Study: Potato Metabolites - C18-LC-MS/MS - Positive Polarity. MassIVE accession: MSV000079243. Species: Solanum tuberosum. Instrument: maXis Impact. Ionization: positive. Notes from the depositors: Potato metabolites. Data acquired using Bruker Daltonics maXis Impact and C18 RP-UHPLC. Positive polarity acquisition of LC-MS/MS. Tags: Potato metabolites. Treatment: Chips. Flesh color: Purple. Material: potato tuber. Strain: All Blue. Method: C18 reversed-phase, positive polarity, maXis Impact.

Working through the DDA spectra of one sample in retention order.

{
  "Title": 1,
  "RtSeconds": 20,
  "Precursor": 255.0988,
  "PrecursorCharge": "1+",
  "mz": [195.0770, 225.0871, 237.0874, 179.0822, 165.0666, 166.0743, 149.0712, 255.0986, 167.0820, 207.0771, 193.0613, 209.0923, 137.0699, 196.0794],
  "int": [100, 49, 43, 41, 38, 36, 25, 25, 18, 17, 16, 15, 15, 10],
  "assignment": ["C9H11N2O3+ (loss of C2H4O2)", "C10H13N2O4+ (loss of CH2O)", "C11H13N2O4+ (loss of H2O)", "C9H11N2O2+ (loss of C2H4O3)", "C8H9N2O2+ (loss of C3H6O3)", "C8H10N2O2+•", "C8H9N2O+", "C11H15N2O5+ precursor", "C8H11N2O2+ (loss of C3H4O3)", "C10H11N2O3+ (loss of CH4O2)", "C9H9N2O3+ (loss of C2H6O2)", "C10H13N2O3+ (loss of CH2O2)", "C7H9N2O+", ""]
}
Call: Ion formula C11H15N2O5+; adduct and structure open. Confidence 0.91.

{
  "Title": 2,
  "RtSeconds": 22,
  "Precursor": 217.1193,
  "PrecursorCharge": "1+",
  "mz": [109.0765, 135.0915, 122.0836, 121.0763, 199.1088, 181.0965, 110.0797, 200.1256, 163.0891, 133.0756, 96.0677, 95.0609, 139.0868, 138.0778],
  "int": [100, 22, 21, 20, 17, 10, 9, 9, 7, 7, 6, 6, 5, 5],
  "assignment": ["C6H9N2+", "C8H11N2+ (loss of CH6O4)", "C7H10N2+•", "C7H9N2+ (loss of C2H8O4)", "C9H15N2O3+ (loss of H2O)", "C9H13N2O2+ (loss of 2 H2O)", "", "", "", "C8H9N2+ (loss of CH8O4)", "", "C5H7N2+", "C7H11N2O+ (loss of C2H6O3)", ""]
}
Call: Likely formula C9H16N2O4 ([M+H]+, ion C9H17N2O4+). Likely class: Azoles. Confidence 0.98.

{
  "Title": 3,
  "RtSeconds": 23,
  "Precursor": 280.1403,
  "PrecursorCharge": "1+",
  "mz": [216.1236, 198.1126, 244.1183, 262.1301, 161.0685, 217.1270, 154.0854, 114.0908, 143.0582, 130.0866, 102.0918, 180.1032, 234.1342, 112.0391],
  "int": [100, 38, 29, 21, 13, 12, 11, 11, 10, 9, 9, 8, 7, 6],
  "assignment": ["C10H18NO4+ (loss of CH2O2 + H2O)", "C10H16NO3+ (loss of CH6O4)", "C11H18NO5+ (loss of 2 H2O)", "C11H20NO6+ (loss of H2O)", "", "", "C8H12NO2+", "C6H12NO+", "", "C6H12NO2+", "C5H12NO+", "", "C10H20NO5+ (loss of CH2O2)", ""]
}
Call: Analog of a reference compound (CC(C)(C)C(N)C(=O)OCC(=O)C(O)C(O)C(O)CO); mass difference -14.0157, -CH2. Ion C11H22NO7+, neutral C11H21NO7. The scaffold is a hypothesis.

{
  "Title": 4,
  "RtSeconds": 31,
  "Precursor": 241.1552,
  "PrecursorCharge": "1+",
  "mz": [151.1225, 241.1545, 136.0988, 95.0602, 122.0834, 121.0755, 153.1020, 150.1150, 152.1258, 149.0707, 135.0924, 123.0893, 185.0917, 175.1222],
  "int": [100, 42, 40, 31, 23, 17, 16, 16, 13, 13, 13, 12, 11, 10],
  "assignment": ["C9H15N2+ (loss of C3H6O3)", "C12H21N2O3+ precursor", "C8H12N2+•", "C5H7N2+", "C7H10N2+•", "C7H9N2+", "C8H13N2O+ (loss of C4H8O2)", "C9H14N2+•", "", "", "C8H11N2+", "", "C8H13N2O3+ (loss of C4H8)", "C11H15N2+ (loss of CH6O3)"]
}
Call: Likely formula C12H20N2O3 ([M+H]+, ion C12H21N2O3+). Confidence 0.90.

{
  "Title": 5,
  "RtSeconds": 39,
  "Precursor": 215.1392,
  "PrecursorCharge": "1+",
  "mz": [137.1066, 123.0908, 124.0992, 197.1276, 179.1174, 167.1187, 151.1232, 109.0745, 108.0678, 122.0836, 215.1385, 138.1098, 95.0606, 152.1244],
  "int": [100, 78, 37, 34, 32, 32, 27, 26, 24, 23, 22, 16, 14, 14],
  "assignment": ["C8H13N2+ (loss of C2H6O3)", "C7H11N2+ (loss of C3H8O3)", "", "C10H17N2O2+ (loss of H2O)", "C10H15N2O+ (loss of 2 H2O)", "C9H15N2O+ (loss of CH4O2)", "C9H15N2+ (loss of CH2O2 + H2O)", "", "C6H8N2+•", "C7H10N2+•", "C10H19N2O3+ precursor", "", "C5H7N2+", ""]
}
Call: Likely formula C10H18N2O3 ([M+H]+, ion C10H19N2O3+). Confidence 0.97.

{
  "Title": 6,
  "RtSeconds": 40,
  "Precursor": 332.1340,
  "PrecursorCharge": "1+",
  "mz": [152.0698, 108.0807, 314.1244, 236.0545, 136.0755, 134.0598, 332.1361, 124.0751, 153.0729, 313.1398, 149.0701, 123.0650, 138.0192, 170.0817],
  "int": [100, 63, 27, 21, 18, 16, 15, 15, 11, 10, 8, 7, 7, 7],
  "assignment": ["C8H10NO2+", "C7H10N+", "C14H20NO7+ (loss of H2O)", "C11H10NO5+ (loss of C3H12O3)", "C8H10NO+", "C8H8NO+", "C14H22NO8+ precursor", "C7H10NO+", "", "", "", "C4H11O4+", "C6H4NO3+", "C8H12NO3+"]
}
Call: Likely formula C14H21NO8 ([M+H]+, ion C14H22NO8+). Confidence 0.98.
Chance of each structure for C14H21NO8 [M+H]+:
- Cc1ncc(COCC2OC(O)C(O)C(O)C2O)c(CO)c1O (0.07)
- Pyridoxine + O-Hex, Cc1ncc(COC2OC(CO)C(O)C(O)C2O)c(CO)c1O (0.04)
- not listed (0.89)

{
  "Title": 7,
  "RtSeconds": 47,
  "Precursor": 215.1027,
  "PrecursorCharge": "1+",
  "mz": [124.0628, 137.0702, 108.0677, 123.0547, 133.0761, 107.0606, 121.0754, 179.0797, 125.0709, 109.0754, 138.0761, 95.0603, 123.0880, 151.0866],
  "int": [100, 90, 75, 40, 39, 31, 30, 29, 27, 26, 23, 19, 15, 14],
  "assignment": ["C6H8N2O+•", "C7H9N2O+ (loss of C2H6O3)", "C6H8N2+•", "C6H7N2O+ (loss of C3H8O3)", "C8H9N2+ (loss of CH6O4)", "C6H7N2+", "C7H9N2+ (loss of C2H6O4)", "", "C6H9N2O+ (loss of C3H6O3)", "C6H9N2+", "", "C5H7N2+", "", "C8H11N2O+ (loss of CH2O2 + H2O)"]
}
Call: Likely formula C9H14N2O4 ([M+H]+, ion C9H15N2O4+). Likely class: Diazines. Confidence 0.98.
Chance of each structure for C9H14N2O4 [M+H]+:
- 1-(6-methylpyrazin-2-yl)butane-1,2,3,4-tetrol, Cc1cncc(C(O)C(O)C(O)CO)n1 (0.21)
- 1-(5-methylpyrazin-2-yl)butane-1,2,3,4-tetrol, Cc1cnc(C(O)C(O)C(O)CO)cn1 (0.11)
- not listed (0.68)

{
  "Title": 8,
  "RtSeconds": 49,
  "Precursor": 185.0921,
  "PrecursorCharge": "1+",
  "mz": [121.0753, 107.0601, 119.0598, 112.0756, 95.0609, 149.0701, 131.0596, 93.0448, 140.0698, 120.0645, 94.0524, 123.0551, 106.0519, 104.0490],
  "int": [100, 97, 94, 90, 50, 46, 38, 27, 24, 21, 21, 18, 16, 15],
  "assignment": ["C7H9N2+ (loss of CH2O2 + H2O)", "C6H7N2+ (loss of C2H6O3)", "C7H7N2+ (loss of CH6O3)", "C6H10NO+ (loss of C2H3NO2)", "C5H7N2+ (loss of C3H6O3)", "C8H9N2O+ (loss of 2 H2O)", "C8H7N2+ (loss of 3 H2O)", "C5H5N2+ (loss of C3H8O3)", "C7H10NO2+ (loss of CH3NO)", "", "C5H6N2+•", "C6H7N2O+ (loss of C2H6O2)", "C6H6N2+•", "C7H6N+ (loss of CH7NO3)"]
}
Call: Likely formula C8H12N2O3 ([M+H]+, ion C8H13N2O3+). Confidence 0.98.
Chance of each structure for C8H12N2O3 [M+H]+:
- 4-pyrazin-2-ylbutane-1,2,3-triol, OCC(O)C(O)Cc1cnccn1 (0.49)
- 3-[3-(hydroxymethyl)pyrazin-2-yl]propane-1,2-diol, OCc1nccnc1CC(O)CO (0.04)
- not listed (0.47)

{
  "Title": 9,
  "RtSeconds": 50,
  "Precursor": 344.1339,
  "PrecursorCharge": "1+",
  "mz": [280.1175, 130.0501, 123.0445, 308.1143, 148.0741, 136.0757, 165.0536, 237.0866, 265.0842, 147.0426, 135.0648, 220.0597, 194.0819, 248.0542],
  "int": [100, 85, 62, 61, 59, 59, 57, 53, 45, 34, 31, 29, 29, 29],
  "assignment": ["C14H18NO5+ (loss of CH2O2 + H2O)", "C5H8NO3+", "C7H7O2+", "C15H18NO6+ (loss of 2 H2O)", "", "C8H10NO+", "C9H9O3+", "", "", "", "C5H11O4+", "", "C10H12NO3+", "C12H10NO5+ (loss of C3H12O3)"]
}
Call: Likely formula C15H21NO8 ([M+H]+, ion C15H22NO8+). Confidence 0.98.

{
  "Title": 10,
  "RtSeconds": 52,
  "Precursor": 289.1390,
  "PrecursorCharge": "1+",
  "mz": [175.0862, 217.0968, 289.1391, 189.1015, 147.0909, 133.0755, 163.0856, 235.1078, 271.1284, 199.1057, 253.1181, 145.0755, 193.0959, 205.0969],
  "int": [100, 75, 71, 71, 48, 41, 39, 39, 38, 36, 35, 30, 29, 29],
  "assignment": ["C10H11N2O+", "C12H13N2O2+ (loss of H8O4)", "C12H21N2O6+ precursor", "C11H13N2O+", "C9H11N2+", "C8H9N2+", "C9H11N2O+", "C12H15N2O3+ (loss of 3 H2O)", "C12H19N2O5+ (loss of H2O)", "", "C12H17N2O4+ (loss of 2 H2O)", "C9H9N2+", "C10H13N2O2+ (loss of C2H8O4)", "C11H13N2O2+ (loss of CH8O4)"]
}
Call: Likely formula C12H20N2O6 ([M+H]+, ion C12H21N2O6+). Likely class: Diazines. Confidence 1.00.
Chance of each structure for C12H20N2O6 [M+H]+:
- 4-[6-(2,3,4-trihydroxybutyl)pyrazin-2-yl]butane-1,2,3-triol, OCC(O)C(O)Cc1cncc(CC(O)C(O)CO)n1 (0.09)
- 4-[5-(2,3,4-trihydroxybutyl)pyrazin-2-yl]butane-1,2,3-triol, OCC(O)C(O)Cc1cnc(CC(O)C(O)CO)cn1 (in silico) (0.06)
- not listed (0.85)

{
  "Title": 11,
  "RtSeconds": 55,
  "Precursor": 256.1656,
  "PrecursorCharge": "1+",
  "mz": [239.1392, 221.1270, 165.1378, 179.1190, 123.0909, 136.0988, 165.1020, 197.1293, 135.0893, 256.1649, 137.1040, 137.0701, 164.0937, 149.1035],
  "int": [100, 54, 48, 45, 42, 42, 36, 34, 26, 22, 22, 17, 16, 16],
  "assignment": ["C12H19N2O3+ (loss of NH3)", "C12H17N2O2+ (loss of H2O + NH3)", "C10H17N2+ (loss of C2H5NO3)", "C10H15N2O+ (loss of C2H7NO2)", "C7H11N2+", "C8H12N2+•", "C9H13N2O+ (loss of C3H9NO2)", "C10H17N2O2+ (loss of C2H5NO)", "", "C12H22N3O3+ precursor", "", "C7H9N2O+", "C9H12N2O+•", ""]
}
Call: Tentative composition C12H22N3O3+. Confidence 0.57.

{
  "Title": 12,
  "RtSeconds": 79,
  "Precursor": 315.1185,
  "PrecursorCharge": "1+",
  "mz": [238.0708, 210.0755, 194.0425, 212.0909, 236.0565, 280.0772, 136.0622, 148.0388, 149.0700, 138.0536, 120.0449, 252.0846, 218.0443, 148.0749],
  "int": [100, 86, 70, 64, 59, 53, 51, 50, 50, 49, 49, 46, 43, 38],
  "assignment": ["C11H12NO5+ (loss of C2H7NO2)", "C10H12NO4+", "", "C10H14NO4+", "C11H10NO5+ (loss of C2H9NO2)", "", "C7H8N2O+•", "C8H6NO2+", "C8H9N2O+", "C7H8NO2+", "C7H6NO+", "C12H14NO5+ (loss of CH5NO2)", "C11H8NO4+ (loss of C2H11NO3)", "C9H10NO+"]
}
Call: Ion formula C13H19N2O7+; adduct and structure open. Confidence 0.94.

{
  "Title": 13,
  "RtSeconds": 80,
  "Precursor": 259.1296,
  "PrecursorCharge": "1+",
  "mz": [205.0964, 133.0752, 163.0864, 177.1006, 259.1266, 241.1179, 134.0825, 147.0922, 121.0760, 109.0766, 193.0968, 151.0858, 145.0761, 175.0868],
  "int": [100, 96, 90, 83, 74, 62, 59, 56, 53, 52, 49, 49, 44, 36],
  "assignment": ["C11H13N2O2+ (loss of 3 H2O)", "C8H9N2+", "C9H11N2O+ (loss of C2H8O4)", "", "C11H19N2O5+ precursor", "C11H17N2O4+ (loss of H2O)", "", "C9H11N2+", "C7H9N2+", "C6H9N2+", "C10H13N2O2+ (loss of CH6O3)", "C8H11N2O+", "C9H9N2+", "C10H11N2O+ (loss of CH8O4)"]
}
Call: Likely formula C11H18N2O5 ([M+H]+, ion C11H19N2O5+). Confidence 0.95.
Chance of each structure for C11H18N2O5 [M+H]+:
- 4-[5-(2,3-dihydroxypropyl)pyrazin-2-yl]butane-1,2,3-triol, OCC(O)Cc1cnc(CC(O)C(O)CO)cn1 (0.06)
- 4-[6-(2,3-dihydroxypropyl)pyrazin-2-yl]butane-1,2,3-triol, OCC(O)Cc1cncc(CC(O)C(O)CO)n1 (0.05)
- not listed (0.89)

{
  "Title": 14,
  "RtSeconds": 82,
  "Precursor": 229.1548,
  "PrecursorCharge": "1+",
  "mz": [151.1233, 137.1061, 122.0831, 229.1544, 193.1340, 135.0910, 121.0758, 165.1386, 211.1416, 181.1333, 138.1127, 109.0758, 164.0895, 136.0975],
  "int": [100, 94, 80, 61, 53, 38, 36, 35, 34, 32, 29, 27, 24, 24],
  "assignment": ["C9H15N2+ (loss of C2H6O3)", "C8H13N2+ (loss of C3H8O3)", "C7H10N2+•", "C11H21N2O3+ precursor", "C11H17N2O+ (loss of 2 H2O)", "C8H11N2+ (loss of C3H10O3)", "C7H9N2+", "C10H17N2+ (loss of CH2O2 + H2O)", "", "C10H17N2O+ (loss of CH4O2)", "", "C6H9N2+", "", "C5H14NO3+ (loss of C6H7N)"]
}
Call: Likely formula C11H20N2O3 ([M+H]+, ion C11H21N2O3+). Confidence 0.96.

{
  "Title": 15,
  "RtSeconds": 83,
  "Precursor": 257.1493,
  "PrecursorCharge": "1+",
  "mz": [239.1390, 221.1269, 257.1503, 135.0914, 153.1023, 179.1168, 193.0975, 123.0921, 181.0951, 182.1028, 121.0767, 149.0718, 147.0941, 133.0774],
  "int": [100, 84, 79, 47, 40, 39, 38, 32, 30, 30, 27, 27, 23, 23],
  "assignment": ["C12H19N2O3+ (loss of H2O)", "C12H17N2O2+ (loss of 2 H2O)", "C12H21N2O4+ precursor", "C8H11N2+", "C8H13N2O+", "C10H15N2O+ (loss of C2H6O3)", "C10H13N2O2+ (loss of C2H8O2)", "C7H11N2+", "", "", "C7H9N2+", "", "", ""]
}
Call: Tentative composition C12H21N2O4+. Confidence 0.64.
Chance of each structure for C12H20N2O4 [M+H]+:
- 4-[5-(3,4-dihydroxybutyl)pyrazin-2-yl]butane-1,2-diol, OCC(O)CCc1cnc(CCC(O)CO)cn1 (0.12)
- not listed (0.88)

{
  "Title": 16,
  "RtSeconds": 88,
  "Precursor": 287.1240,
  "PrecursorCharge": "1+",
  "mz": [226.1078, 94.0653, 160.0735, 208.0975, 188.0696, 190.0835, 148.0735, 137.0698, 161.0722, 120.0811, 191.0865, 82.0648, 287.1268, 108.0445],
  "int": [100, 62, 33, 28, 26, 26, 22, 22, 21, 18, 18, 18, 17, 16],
  "assignment": ["C11H16NO4+ (loss of CH3NO2)", "C6H8N+", "", "C11H14NO3+ (loss of CH5NO3)", "C11H10NO2+ (loss of CH9NO4)", "", "", "C7H9N2O+", "", "C8H10N+", "", "C5H8N+", "C12H19N2O6+ precursor", "C6H6NO+"]
}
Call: Likely formula C12H18N2O6 ([M+H]+, ion C12H19N2O6+). Confidence 0.90.

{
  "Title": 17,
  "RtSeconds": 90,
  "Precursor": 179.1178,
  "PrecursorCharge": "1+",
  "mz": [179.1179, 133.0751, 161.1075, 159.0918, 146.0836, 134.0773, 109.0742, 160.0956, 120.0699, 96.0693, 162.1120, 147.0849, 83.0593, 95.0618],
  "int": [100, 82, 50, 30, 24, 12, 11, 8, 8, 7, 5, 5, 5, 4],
  "assignment": ["C10H15N2O+ precursor", "C8H9N2+ (loss of C2H6O)", "C10H13N2+ (loss of H2O)", "", "C9H10N2+•", "", "", "", "", "", "", "", "C4H7N2+ (loss of C6H8O)", ""]
}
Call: Ion formula C10H15N2O+; adduct and structure open. Confidence 0.99.

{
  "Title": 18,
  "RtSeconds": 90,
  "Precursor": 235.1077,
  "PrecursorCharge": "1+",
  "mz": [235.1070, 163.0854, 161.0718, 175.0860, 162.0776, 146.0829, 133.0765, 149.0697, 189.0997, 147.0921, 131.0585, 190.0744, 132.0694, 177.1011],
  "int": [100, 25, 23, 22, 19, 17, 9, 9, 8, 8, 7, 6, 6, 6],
  "assignment": ["C12H15N2O3+ precursor", "C9H11N2O+ (loss of C3H4O2)", "C9H9N2O+ (loss of C3H6O2)", "C10H11N2O+ (loss of C2H4O2)", "C9H10N2O+•", "C9H10N2+•", "C8H9N2+", "C8H9N2O+ (loss of C4H6O2)", "", "C9H11N2+ (loss of C3H4O3)", "", "C10H10N2O2+•", "", "C10H13N2O+ (loss of C2H2O2)"]
}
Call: Ion formula C12H15N2O3+; adduct and structure open. Confidence 1.00.

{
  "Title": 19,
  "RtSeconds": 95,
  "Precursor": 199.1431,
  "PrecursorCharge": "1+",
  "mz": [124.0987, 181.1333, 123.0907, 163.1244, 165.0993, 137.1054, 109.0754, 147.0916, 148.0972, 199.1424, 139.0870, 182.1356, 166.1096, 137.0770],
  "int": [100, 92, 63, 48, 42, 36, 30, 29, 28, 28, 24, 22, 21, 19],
  "assignment": ["", "C10H17N2O+ (loss of H2O)", "C7H11N2+ (loss of C3H8O2)", "", "", "", "C6H9N2+ (loss of C4H10O2)", "C9H11N2+ (loss of CH8O2)", "", "C10H19N2O2+ precursor", "C7H11N2O+ (loss of C3H8O)", "", "C9H14N2O+•", ""]
}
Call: Likely formula C10H18N2O2 ([M+H]+, ion C10H19N2O2+). Confidence 0.96.

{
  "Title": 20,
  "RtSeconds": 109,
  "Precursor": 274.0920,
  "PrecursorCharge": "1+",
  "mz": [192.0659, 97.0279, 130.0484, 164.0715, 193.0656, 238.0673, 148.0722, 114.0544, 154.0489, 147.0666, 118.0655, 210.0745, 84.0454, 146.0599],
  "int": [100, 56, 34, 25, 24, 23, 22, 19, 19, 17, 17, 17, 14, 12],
  "assignment": ["C10H10NO3+ (loss of CH6O4)", "C5H5O2+", "", "C9H10NO2+", "", "", "", "C5H8NO2+", "C7H8NO3+", "C9H9NO+•", "C8H8N+", "C10H12NO4+ (loss of CH2O2 + H2O)", "C4H6NO+", "C9H8NO+"]
}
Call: Ion formula C11H16NO7+; adduct and structure open. Confidence 0.99.
Chance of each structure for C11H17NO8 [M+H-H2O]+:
- O=C(O)C1CCC(=O)N1CC1(O)OCC(O)C(O)C1O (0.08)
- N-Fructosyl pyroglutamate, O=C(O)C1CCC(=O)N1CC1(O)OC(CO)C(O)C1O (0.07)
- not listed (0.85)

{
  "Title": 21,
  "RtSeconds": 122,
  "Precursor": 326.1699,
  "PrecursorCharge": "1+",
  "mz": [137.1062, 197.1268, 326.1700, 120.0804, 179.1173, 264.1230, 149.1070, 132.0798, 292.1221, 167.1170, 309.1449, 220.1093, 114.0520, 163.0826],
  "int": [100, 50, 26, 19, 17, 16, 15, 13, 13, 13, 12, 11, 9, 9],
  "assignment": ["C8H13N2+", "C10H17N2O2+", "C15H24N3O5+ precursor", "C8H10N+", "C10H15N2O+", "C14H18NO4+ (loss of CH6N2O)", "C9H13N2+", "C9H10N+", "", "C9H15N2O+", "C15H21N2O5+ (loss of NH3)", "", "", ""]
}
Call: C15H24N3O5+ fits the precursor and fragments; [M+H]+ of C15H23N3O5. Structure not assigned.

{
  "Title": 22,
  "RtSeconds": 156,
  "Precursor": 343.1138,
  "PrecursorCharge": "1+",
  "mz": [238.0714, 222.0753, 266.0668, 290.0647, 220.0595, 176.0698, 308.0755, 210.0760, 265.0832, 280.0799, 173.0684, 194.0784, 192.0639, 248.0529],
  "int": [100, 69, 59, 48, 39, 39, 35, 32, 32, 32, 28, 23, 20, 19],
  "assignment": ["C11H12NO5+", "C11H12NO4+", "C12H12NO6+ (loss of C2H7NO2)", "C14H12NO6+ (loss of 2 H2O + NH3)", "C11H10NO4+", "C10H10NO2+", "C14H14NO7+ (loss of H2O + NH3)", "C10H12NO4+", "C12H13N2O5+ (loss of C2H6O3)", "C13H14NO6+ (loss of CH5NO2)", "", "", "C10H10NO3+", "C9H12O8+•"]
}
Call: Ion formula C14H19N2O8+; adduct and structure open. Confidence 0.97.

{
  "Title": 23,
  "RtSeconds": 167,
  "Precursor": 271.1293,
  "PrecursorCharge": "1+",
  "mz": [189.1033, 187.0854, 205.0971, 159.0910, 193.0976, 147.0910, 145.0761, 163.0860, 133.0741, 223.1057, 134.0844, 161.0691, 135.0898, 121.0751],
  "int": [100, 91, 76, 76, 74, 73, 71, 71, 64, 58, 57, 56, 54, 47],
  "assignment": ["C11H13N2O+ (loss of CH6O4)", "C11H11N2O+ (loss of CH8O4)", "C11H13N2O2+ (loss of CH6O3)", "C10H11N2+", "C10H13N2O2+ (loss of C2H6O3)", "C9H11N2+", "C9H9N2+", "C9H11N2O+", "", "", "C8H10N2+•", "", "", "C7H9N2+"]
}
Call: Likely formula C12H18N2O5 ([M+H]+, ion C12H19N2O5+). Confidence 0.90.
Chance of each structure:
- OCC(O)C=Cc1cnc(CC(O)C(O)CO)cn1 as [M+H]+ (0.43)
- 4-[6-(2,3,4-trihydroxybutyl)pyrazin-2-yl]butane-1,2,3-triol, OCC(O)C(O)Cc1cncc(CC(O)C(O)CO)n1 as [M+H-H2O]+ (0.06)
- not listed (0.51)

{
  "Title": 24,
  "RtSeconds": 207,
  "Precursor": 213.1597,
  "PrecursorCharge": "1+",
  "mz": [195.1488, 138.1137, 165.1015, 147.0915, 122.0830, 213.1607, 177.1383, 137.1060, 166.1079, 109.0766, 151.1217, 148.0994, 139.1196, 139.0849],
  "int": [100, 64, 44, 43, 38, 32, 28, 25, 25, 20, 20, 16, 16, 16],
  "assignment": ["C11H19N2O+ (loss of H2O)", "", "C9H13N2O+ (loss of C2H8O)", "C9H11N2+ (loss of C2H10O2)", "C7H10N2+•", "C11H21N2O2+ precursor", "C11H17N2+ (loss of 2 H2O)", "", "", "C6H9N2+", "C9H15N2+ (loss of C2H6O2)", "C9H12N2+•", "", ""]
}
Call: Likely formula C11H20N2O2 ([M+H]+, ion C11H21N2O2+). Confidence 0.98.

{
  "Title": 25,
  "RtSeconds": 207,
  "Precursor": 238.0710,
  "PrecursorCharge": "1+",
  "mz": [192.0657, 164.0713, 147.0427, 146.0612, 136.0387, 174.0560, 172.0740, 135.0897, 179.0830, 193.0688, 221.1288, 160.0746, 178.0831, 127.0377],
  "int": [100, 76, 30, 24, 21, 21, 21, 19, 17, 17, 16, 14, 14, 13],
  "assignment": ["C10H10NO3+ (loss of CH2O2)", "C9H10NO2+ (loss of C2H2O3)", "C9H7O2+ (loss of C2H5NO3)", "C9H8NO+ (loss of C2H4O4)", "C7H6NO2+", "C10H8NO2+ (loss of CH2O2 + H2O)", "", "", "", "", "", "C10H10NO+ (loss of CH2O4)", "", "C6H7O3+"]
}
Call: Likely formula C11H11NO5 ([M+H]+, ion C11H12NO5+). Confidence 0.94.

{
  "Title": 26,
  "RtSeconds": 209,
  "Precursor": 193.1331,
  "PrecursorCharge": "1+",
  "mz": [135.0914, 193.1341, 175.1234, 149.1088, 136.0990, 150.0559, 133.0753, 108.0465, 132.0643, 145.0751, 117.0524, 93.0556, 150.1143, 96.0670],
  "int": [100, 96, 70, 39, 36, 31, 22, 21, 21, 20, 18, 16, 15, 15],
  "assignment": ["C8H11N2+ (loss of C3H6O)", "C11H17N2O+ precursor", "C11H15N2+ (loss of H2O)", "", "C8H12N2+•", "", "C8H9N2+ (loss of C3H8O)", "", "", "C9H9N2+ (loss of C2H8O)", "", "", "", ""]
}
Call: Ion formula C11H17N2O+; adduct and structure open. Confidence 0.96.

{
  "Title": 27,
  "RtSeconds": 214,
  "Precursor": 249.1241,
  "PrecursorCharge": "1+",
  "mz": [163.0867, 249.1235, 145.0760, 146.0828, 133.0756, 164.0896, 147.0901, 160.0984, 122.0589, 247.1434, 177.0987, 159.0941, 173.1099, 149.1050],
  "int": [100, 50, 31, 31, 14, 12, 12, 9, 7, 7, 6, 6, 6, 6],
  "assignment": ["C9H11N2O+ (loss of C4H6O2)", "C13H17N2O3+ precursor", "C9H9N2+", "C9H10N2+•", "C8H9N2+", "", "", "", "C7H8NO+", "", "", "", "", ""]
}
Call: Likely formula C13H16N2O3 ([M+H]+, ion C13H17N2O3+). Confidence 0.80.

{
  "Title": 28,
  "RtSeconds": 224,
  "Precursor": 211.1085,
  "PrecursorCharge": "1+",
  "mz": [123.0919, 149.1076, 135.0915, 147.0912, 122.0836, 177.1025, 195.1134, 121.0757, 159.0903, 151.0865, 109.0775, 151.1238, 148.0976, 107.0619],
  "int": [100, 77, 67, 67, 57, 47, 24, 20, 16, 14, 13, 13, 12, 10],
  "assignment": ["C7H11N2+ (loss of C3H4O3)", "C9H13N2+ (loss of CH2O3)", "C8H11N2+ (loss of C2H4O3)", "C9H11N2+ (loss of CH2O2 + H2O)", "C7H10N2+•", "", "", "C7H9N2+ (loss of C3H6O3)", "", "C8H11N2O+ (loss of C2H4O2)", "", "", "", ""]
}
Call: Ion formula C10H15N2O3+; adduct and structure open. Confidence 1.00.

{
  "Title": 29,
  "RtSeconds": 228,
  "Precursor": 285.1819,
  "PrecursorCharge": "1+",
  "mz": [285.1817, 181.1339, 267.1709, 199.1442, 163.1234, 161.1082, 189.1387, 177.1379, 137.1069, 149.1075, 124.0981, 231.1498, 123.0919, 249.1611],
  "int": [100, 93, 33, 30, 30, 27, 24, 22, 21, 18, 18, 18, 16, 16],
  "assignment": ["C14H25N2O4+ precursor", "C10H17N2O+", "C14H23N2O3+ (loss of H2O)", "C10H19N2O2+ (loss of C4H6O2)", "C10H15N2+", "", "C12H17N2+ (loss of C2H8O4)", "C11H17N2+", "C8H13N2+", "C9H13N2+", "", "C14H19N2O+ (loss of 3 H2O)", "C7H11N2+", "C14H21N2O2+ (loss of 2 H2O)"]
}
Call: Ion formula C14H25N2O4+; adduct and structure open. Confidence 0.91.

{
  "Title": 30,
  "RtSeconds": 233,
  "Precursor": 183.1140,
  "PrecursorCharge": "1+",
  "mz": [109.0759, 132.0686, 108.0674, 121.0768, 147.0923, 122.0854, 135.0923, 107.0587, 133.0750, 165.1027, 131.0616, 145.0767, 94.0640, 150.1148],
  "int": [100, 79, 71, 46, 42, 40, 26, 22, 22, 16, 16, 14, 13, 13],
  "assignment": ["C6H9N2+ (loss of C3H6O2)", "C8H8N2+•", "C6H8N2+•", "C7H9N2+ (loss of C2H6O2)", "C9H11N2+ (loss of 2 H2O)", "", "C8H11N2+ (loss of CH4O2)", "", "C8H9N2+ (loss of CH6O2)", "C9H13N2O+ (loss of H2O)", "", "", "C6H8N+ (loss of C3H7NO2)", ""]
}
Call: Likely formula C9H14N2O2 ([M+H]+, ion C9H15N2O2+). Likely class: Diazines. Confidence 0.95.
